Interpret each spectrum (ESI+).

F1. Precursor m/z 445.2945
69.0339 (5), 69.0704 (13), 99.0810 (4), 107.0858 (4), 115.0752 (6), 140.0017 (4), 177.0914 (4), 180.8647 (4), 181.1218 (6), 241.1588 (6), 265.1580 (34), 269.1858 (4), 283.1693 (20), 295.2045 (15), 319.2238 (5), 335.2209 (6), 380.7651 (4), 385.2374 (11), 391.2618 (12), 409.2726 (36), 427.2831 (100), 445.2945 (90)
The ion is C27H41O5+. (p = 0.98). RT 822 s.
Peak assignments: 69.0339: C4H5O+; 69.0704: C5H9+; 99.0810: C6H11O+; 107.0858: C8H11+; 115.0752: C6H11O2+; 177.0914: C11H13O2+; 181.1218: C11H17O2+; 241.1588: C17H21O+; 283.1693: C19H23O2+ (C8H18O3 lost); 295.2045: C21H27O+ (C6H14O4 lost); 335.2209: C20H31O4+ (C7H10O lost); 385.2374: C24H33O4+ (C3H8O lost); 391.2618: C27H35O2+ (3 H2O lost); 409.2726: C27H37O3+ (2 H2O lost); 427.2831: C27H39O4+ (H2O lost); 445.2945: C27H41O5+ (precursor)

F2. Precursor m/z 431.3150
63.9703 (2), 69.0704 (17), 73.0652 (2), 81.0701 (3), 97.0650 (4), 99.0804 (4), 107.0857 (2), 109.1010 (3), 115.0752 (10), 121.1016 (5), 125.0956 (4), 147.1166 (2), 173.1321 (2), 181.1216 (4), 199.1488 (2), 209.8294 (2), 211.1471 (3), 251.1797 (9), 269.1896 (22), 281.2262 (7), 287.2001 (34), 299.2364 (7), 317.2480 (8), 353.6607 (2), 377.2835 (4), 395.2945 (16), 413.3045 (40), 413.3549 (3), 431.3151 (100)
The ion is C27H43O4+. (p = 1.00). RT 814 s.
Peak assignments: 69.0704: C5H9+; 73.0652: C4H9O+; 81.0701: C6H9+; 97.0650: C6H9O+; 99.0804: C6H11O+; 107.0857: C8H11+; 109.1010: C8H13+; 115.0752: C6H11O2+; 121.1016: C9H13+; 125.0956: C8H13O+; 147.1166: C11H15+; 173.1321: C13H17+; 181.1216: C11H17O2+; 199.1488: C15H19+; 211.1471: C16H19+; 269.1896: C19H25O+ (C8H18O3 lost); 281.2262: C21H29+ (C6H14O4 lost); 287.2001: C19H27O2+ (C8H16O2 lost); 299.2364: C21H31O+ (C6H12O3 lost); 317.2480: C21H33O2+ (C6H10O2 lost); 377.2835: C27H37O+ (3 H2O lost); 395.2945: C27H39O2+ (2 H2O lost); 413.3045: C27H41O3+ (H2O lost); 431.3151: C27H43O4+ (precursor)

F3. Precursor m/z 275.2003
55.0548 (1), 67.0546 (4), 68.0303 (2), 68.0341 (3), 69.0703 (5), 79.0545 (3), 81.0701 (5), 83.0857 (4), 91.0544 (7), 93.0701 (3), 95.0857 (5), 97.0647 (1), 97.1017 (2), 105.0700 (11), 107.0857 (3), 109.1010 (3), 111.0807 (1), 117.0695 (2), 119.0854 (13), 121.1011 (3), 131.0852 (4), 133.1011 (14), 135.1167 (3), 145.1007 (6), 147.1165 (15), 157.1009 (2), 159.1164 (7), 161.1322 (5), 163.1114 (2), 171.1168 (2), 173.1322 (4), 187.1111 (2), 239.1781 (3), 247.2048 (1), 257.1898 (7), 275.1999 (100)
The ion is C18H27O2+. (p = 1.00). RT 834 s.
Peak assignments: 55.0548: C4H7+; 67.0546: C5H7+; 69.0703: C5H9+; 79.0545: C6H7+ (C12H20O2 lost); 81.0701: C6H9+ (C12H18O2 lost); 83.0857: C6H11+ (C12H16O2 lost); 91.0544: C7H7+ (C11H20O2 lost); 93.0701: C7H9+ (C11H18O2 lost); 95.0857: C7H11+ (C11H16O2 lost); 97.0647: C6H9O+ (C12H18O lost); 97.1017: C7H13+ (C11H14O2 lost); 105.0700: C8H9+ (C10H18O2 lost); 107.0857: C8H11+ (C10H16O2 lost); 109.1010: C8H13+ (C10H14O2 lost); 111.0807: C7H11O+ (C11H16O lost); 117.0695: C9H9+ (C9H18O2 lost); 119.0854: C9H11+ (C9H16O2 lost); 121.1011: C9H13+ (C9H14O2 lost); 131.0852: C10H11+ (C8H16O2 lost); 133.1011: C10H13+ (C8H14O2 lost); 135.1167: C10H15+ (C8H12O2 lost); 145.1007: C11H13+ (C7H14O2 lost); 147.1165: C11H15+ (C7H12O2 lost); 157.1009: C12H13+ (C6H14O2 lost); 159.1164: C12H15+ (C6H12O2 lost); 161.1322: C12H17+ (C6H10O2 lost); 163.1114: C11H15O+ (C7H12O lost); 171.1168: C13H15+ (C5H12O2 lost); 173.1322: C13H17+ (C5H10O2 lost); 187.1111: C13H15O+ (C5H12O lost); 247.2048: C17H27O+ (CO lost); 257.1898: C18H25O+ (H2O lost); 275.1999: C18H27O2+ (precursor)

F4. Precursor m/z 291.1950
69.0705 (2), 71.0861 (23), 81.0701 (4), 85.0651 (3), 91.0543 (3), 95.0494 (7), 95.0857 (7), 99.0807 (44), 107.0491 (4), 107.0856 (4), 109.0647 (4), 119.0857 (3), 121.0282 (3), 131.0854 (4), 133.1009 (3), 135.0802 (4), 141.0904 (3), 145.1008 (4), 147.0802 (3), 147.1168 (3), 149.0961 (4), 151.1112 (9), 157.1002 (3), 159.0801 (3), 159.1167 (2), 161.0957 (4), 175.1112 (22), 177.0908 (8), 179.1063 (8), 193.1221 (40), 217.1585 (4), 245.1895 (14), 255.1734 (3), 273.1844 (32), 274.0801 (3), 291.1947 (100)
The ion is C18H27O3+. (p = 1.00). RT 819 s.
Peak assignments: 69.0705: C5H9+; 71.0861: C5H11+; 81.0701: C6H9+; 85.0651: C5H9O+; 91.0543: C7H7+; 95.0494: C6H7O+ (C12H20O2 lost); 95.0857: C7H11+ (C11H16O3 lost); 99.0807: C6H11O+ (C12H16O2 lost); 107.0491: C7H7O+ (C11H20O2 lost); 107.0856: C8H11+ (C10H16O3 lost); 109.0647: C7H9O+ (C11H18O2 lost); 119.0857: C9H11+ (C9H16O3 lost); 121.0282: C7H5O2+ (C11H22O lost); 131.0854: C10H11+ (C8H16O3 lost); 133.1009: C10H13+ (C8H14O3 lost); 135.0802: C9H11O+ (C9H16O2 lost); 141.0904: C8H13O2+ (C10H14O lost); 145.1008: C11H13+ (C7H14O3 lost); 147.0802: C10H11O+ (C8H16O2 lost); 147.1168: C11H15+ (C7H12O3 lost); 149.0961: C10H13O+ (C8H14O2 lost); 151.1112: C10H15O+ (C8H12O2 lost); 157.1002: C12H13+ (C6H14O3 lost); 159.0801: C11H11O+ (C7H16O2 lost); 159.1167: C12H15+ (C6H12O3 lost); 161.0957: C11H13O+ (C7H14O2 lost); 175.1112: C12H15O+ (C6H12O2 lost); 177.0908: C11H13O2+ (C7H14O lost); 179.1063: C11H15O2+ (C7H12O lost); 193.1221: C12H17O2+ (C6H10O lost); 217.1585: C15H21O+ (C3H6O2 lost); 245.1895: C17H25O+ (CH2O2 lost); 255.1734: C18H23O+ (2 H2O lost); 273.1844: C18H25O2+ (H2O lost); 291.1947: C18H27O3+ (precursor)

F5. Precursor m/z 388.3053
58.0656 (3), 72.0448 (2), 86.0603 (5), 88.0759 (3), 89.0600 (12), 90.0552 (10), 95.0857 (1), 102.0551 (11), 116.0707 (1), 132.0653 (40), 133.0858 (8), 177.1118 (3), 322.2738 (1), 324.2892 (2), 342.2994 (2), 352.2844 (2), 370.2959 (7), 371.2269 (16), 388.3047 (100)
The ion is C21H42NO5+. (p = 0.96). RT 834 s.
Peak assignments: 58.0656: C3H8N+; 72.0448: C3H6NO+; 86.0603: C4H8NO+; 88.0759: C4H10NO+; 90.0552: C3H8NO2+; 102.0551: C4H8NO2+; 132.0653: C5H10NO3+; 324.2892: C20H38NO2+ (CH2O2 + H2O lost); 342.2994: C20H40NO3+ (CH2O2 lost); 352.2844: C21H38NO3+ (2 H2O lost); 370.2959: C21H40NO4+ (H2O lost); 388.3047: C21H42NO5+ (precursor)

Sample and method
Organism or sample type: Solanum
MS platform: Q Exactive Plus
Preparation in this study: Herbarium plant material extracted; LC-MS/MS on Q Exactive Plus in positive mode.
Material: herbarium plant specimen
Method: positive mode, Q Exactive Plus
Project: RFA Herbarium Solanum samples 2018
Tags: Solanum, Herbarium
